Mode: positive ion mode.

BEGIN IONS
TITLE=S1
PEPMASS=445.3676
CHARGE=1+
81.0696 9 C6H9+
83.0856 9 C6H11+
95.0843 19 C7H11+
97.0998 9 C7H13+
107.0847 11 C8H11+
109.0625 12 C7H9O+
111.0791 7 C7H11O+
121.1000 14 C9H13+
135.1163 10 C10H15+
137.0586 37 C8H9O2+
139.0739 100 C8H11O2+
140.0791 12
149.1321 15 C11H17+
151.0724 16 C9H11O2+
163.1474 13 C12H19+
165.0530 18 C9H9O3+
165.0889 14 C10H13O2+
189.1270 11 C13H17O+
307.2970 13 C21H39O+
403.3557 7 C27H47O2+
417.3729 37 C28H49O2+
443.3362 7
END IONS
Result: The ion is C29H49O3+. Elutes at 10.4 min.

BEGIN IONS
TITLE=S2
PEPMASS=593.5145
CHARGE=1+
95.0849 7 C7H11+
97.1009 3
109.1014 4
121.0987 4 C9H13+
123.1165 7 C9H15+
147.1145 5 C11H15+
163.1461 3
175.1470 3
193.1583 3
239.2336 4 C16H31O+
245.2246 4
257.2450 5 C16H33O2+
263.2359 13 C18H31O+
264.2404 3
310.3157 3
313.2726 100 C19H37O3+
314.2761 23
337.2740 60 C21H37O3+
338.2764 19
339.2836 4
575.5020 25 C37H67O4+
576.5083 9
END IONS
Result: Likely formula C37H68O5 ([M+H]+, ion C37H69O5+). Class: Glycerolipids. Elutes at 10.6 min.

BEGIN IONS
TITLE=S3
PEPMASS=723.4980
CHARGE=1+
93.0679 5 C7H9+
95.0844 12 C7H11+
109.1004 9 C8H13+
123.1157 7 C9H15+
147.1180 6
148.9956 13
163.1463 5 C12H19+
183.0407 15
261.2222 6
263.2326 10 C18H31O+
319.2152 7
335.2550 5 C21H35O3+
337.2691 12 C21H37O3+
551.3301 6
595.4641 5
597.4868 100 C39H65O4+
598.4910 38
599.4956 8
663.4519 5
685.4321 12
721.4808 10
723.4984 5 C41H72O8P+ precursor
END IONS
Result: Likely formula C41H71O8P ([M+H]+, ion C41H72O8P+). Elutes at 11.1 min.
Chance of each structure for C41H71O8P [M+H]+: CCC=CCC=CCC=CCCCCCCCC(=O)OC(COC(=O)CCCCCCCC=CCC=CCCCCC)COP(=O)(O)OCC (30%); not listed (70%)

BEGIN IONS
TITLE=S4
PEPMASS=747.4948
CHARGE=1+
95.0836 3
109.0991 3
123.1134 2
148.9959 100 C2H7NaO4P+
149.1310 2
150.0003 4
153.1296 2
167.0077 4
245.2240 2
263.2344 6
467.2525 19
468.2519 5
485.2659 3
599.5031 33 C39H67O4+
600.5092 14
601.5111 4
621.4863 65
622.4891 30
623.4930 6
744.4722 4
745.4777 4
747.4960 80 C41H73NaO8P+ precursor
END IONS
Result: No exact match. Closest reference: PG 36:4 ([M+Na]+ 793.4990), shifted by -46.0055 (-CH2O2). Likely C41H73O8P, observed as [M+Na]+. The formula is firmer than the structure. Elutes at 12.5 min.

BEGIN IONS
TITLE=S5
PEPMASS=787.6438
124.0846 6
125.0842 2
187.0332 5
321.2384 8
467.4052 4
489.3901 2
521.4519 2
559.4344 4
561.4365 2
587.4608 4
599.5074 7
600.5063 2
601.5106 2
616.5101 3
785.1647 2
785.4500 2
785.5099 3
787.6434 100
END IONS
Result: Unknown. Elutes at 12.0 min.

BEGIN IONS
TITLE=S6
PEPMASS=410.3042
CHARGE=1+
91.0528 6 C7H7+
93.0687 9 C7H9+
95.0841 7 C7H11+
119.0857 5 C9H11+
121.0640 100 C8H9O+
121.1009 8 C9H13+
122.0669 14
152.1049 23 C9H14NO+
259.2033 5 C18H27O+
END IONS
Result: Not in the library, but it fragments like FA 18:4 amide of tyramine offset by +14.0157 = +CH2. Ion C27H40NO2+, neutral C27H39NO2. Reads as one more CH2 (methylated form or homolog). The formula is firmer than the structure. Elutes at 8.2 min.

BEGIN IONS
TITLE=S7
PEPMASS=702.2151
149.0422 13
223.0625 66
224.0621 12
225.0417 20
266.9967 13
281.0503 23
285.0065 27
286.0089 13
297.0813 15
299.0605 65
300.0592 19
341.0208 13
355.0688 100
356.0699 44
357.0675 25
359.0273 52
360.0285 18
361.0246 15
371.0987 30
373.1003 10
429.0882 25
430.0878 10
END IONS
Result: Unassigned. Elutes at 10.0 min.

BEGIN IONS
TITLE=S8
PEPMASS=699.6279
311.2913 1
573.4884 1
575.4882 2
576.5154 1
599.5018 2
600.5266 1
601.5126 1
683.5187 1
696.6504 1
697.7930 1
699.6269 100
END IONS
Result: Unknown. Elutes at 11.1 min.

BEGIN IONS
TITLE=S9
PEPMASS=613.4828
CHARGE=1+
95.0853 6 C7H11+
109.1007 8 C8H13+
121.1000 8 C9H13+
133.0995 8 C10H13+
135.1155 12 C10H15+
145.0999 6 C11H13+
147.1157 8 C11H15+
149.1318 9 C11H17+
159.1162 7 C12H15+
161.1303 7 C12H17+
173.1308 9 C13H17+
259.2047 11 C18H27O+
261.2201 22 C18H29O+
333.2415 7 C21H33O3+
335.2577 48 C21H35O3+
336.2602 8
337.2731 12 C21H37O3+
521.4364 6
539.4460 6 C36H59O3+
595.4742 15
596.4767 8
613.4839 100 C39H65O5+ precursor
END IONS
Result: Likely formula C39H64O5 ([M+H]+, ion C39H65O5+). Class: Glycerolipids. Elutes at 9.5 min.

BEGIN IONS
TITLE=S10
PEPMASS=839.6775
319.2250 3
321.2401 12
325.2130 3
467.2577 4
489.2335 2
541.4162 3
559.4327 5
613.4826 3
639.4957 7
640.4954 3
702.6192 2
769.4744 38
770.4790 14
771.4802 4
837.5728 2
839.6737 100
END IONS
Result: Not annotated. Elutes at 12.5 min.

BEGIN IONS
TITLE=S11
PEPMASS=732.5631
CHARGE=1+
184.0718 4
245.2242 7 C18H29+
262.2511 30 C18H32N+
263.2389 12
272.2574 9 C16H34NO2+
273.2620 3
280.2625 39 C18H34NO+
281.2635 9
298.2730 26 C18H36NO2+
299.2775 6
314.2670 5 C18H36NO3+
316.2851 9 C18H38NO3+
516.4782 5
534.4883 17 C34H64NO3+
535.4904 8
552.4987 100 C34H66NO4+
553.5019 41
554.5078 7
570.5093 38 C34H68NO5+
571.5139 15
572.5132 2
END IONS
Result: Likely formula C40H77NO10 ([M+H]+, ion C40H78NO10+). Class: Sphingolipids. Elutes at 9.6 min.

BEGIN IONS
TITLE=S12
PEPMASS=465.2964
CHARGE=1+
81.0682 6 C6H9+
95.0860 16 C7H11+
135.1163 11 C10H15+
155.0090 10 C3H8O5P+
183.0403 7 C5H12O5P+
337.2754 8
339.2886 100 C21H39O3+
340.2907 32
END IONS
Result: Likely formula C23H45O7P ([M+H]+, ion C23H46O7P+). Elutes at 7.9 min.
Chance of each structure for C23H45O7P [M+H]+: CCCCCCCCC=CCCCCCCCC(=O)OCC(O)COP(=O)(O)OCC (48%); CCCCCCCCC=CCCCCCCCC(=O)OCC(O)COP(=O)(OC)OC (19%); not listed (33%)

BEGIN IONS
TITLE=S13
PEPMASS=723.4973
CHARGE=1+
95.0863 8 C7H11+
107.0854 5 C8H11+
109.0985 5
147.1184 4
148.9922 4
161.1307 5 C12H17+
163.1446 3
183.0397 7 C5H12O5P+
261.2188 6 C18H29O+
263.2357 8 C18H31O+
335.2561 10 C21H35O3+
336.2612 4
337.2712 15 C21H37O3+
338.2762 4
595.4705 4
597.4870 100 C39H65O4+
598.4908 44
599.4903 9
607.3897 3
720.4977 20
720.9999 15
721.4980 11
END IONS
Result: Likely formula C41H71O8P ([M+H]+, ion C41H72O8P+). Elutes at 10.6 min.
Chance of each structure for C41H71O8P [M+H]+: CCC=CCC=CCC=CCCCCCCCC(=O)OC(COC(=O)CCCCCCCC=CCC=CCCCCC)COP(=O)(O)OCC (30%); not listed (70%)

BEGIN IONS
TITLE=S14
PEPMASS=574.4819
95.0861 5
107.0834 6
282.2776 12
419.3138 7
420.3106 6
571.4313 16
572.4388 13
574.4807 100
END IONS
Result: Unknown. Elutes at 10.6 min.

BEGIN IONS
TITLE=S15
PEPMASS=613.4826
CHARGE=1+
95.0851 8 C7H11+
109.0996 9 C8H13+
121.1010 7 C9H13+
133.0991 12 C10H13+
135.1172 14 C10H15+
147.1144 12 C11H15+
149.1302 8 C11H17+
159.1177 8
161.1312 7 C12H17+
173.1320 6 C13H17+
259.2050 14 C18H27O+
261.2202 12 C18H29O+
333.2428 8 C21H33O3+
335.2557 30 C21H35O3+
336.2590 7
337.2715 15 C21H37O3+
521.4332 7 C36H57O2+
539.4420 7 C36H59O3+
595.4684 13 C39H63O4+
611.4211 16
611.9284 12
613.4818 100 C39H65O5+ precursor
END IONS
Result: Likely formula C39H64O5 ([M+H]+, ion C39H65O5+). Class: Glycerolipids. Elutes at 10.1 min.

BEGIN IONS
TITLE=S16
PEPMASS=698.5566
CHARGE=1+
245.2237 2
250.2530 8 C17H32N+
256.2624 3
262.2518 100 C18H32N+
263.2545 20
264.2603 2
280.2618 15 C18H34NO+
281.2671 3
500.4829 8 C34H62NO+
502.5005 3
518.4933 16 C34H64NO2+
519.4968 7
599.5008 3
680.5450 7 C40H74NO7+
681.5478 3
END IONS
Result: Likely formula C40H75NO8 ([M+H]+, ion C40H76NO8+). Class: Sphingolipids. Elutes at 10.1 min.

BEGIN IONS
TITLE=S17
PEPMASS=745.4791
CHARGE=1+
148.9967 100 C2H7NaO4P+
167.0056 6 C2H9NaO5P+
211.2025 6 C14H27O+
465.2396 6
467.2572 8
468.2503 4
495.4384 8
496.4424 5
517.4197 6
574.4796 4
575.4774 4
597.4841 22
598.4912 12
599.4875 5
619.4711 69
620.4717 22
621.4807 4 C39H66NaO4+
637.4769 5
742.5056 5
743.5166 4
743.6586 4
745.4786 64 C41H71NaO8P+ precursor
END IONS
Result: Likely formula C41H71O8P ([M+Na]+, ion C41H71NaO8P+). Class: Glycerophospholipids. Elutes at 10.7 min.
Chance of each structure for C41H71O8P [M+Na]+: CCC=CCC=CCC=CCCCCCCCC(=O)OC(COC(=O)CCCCCCCC=CCC=CCCCCC)COP(=O)(O)OCC (30%); not listed (70%)

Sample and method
Source given for the study: food metagenome
Instrument: maXis
Preparation in this study: Standard ethanol extraction of food; C18 reversed-phase UHPLC, Bruker maXis Impact QTOF, positive polarity LC-MS/MS.
Sample: method: C18 UHPLC, positive mode, maXis Impact; extract: ethanol; material: Orange_peel
Data set: GFOP - Food - plate26 fruit/veg mixed
MassIVE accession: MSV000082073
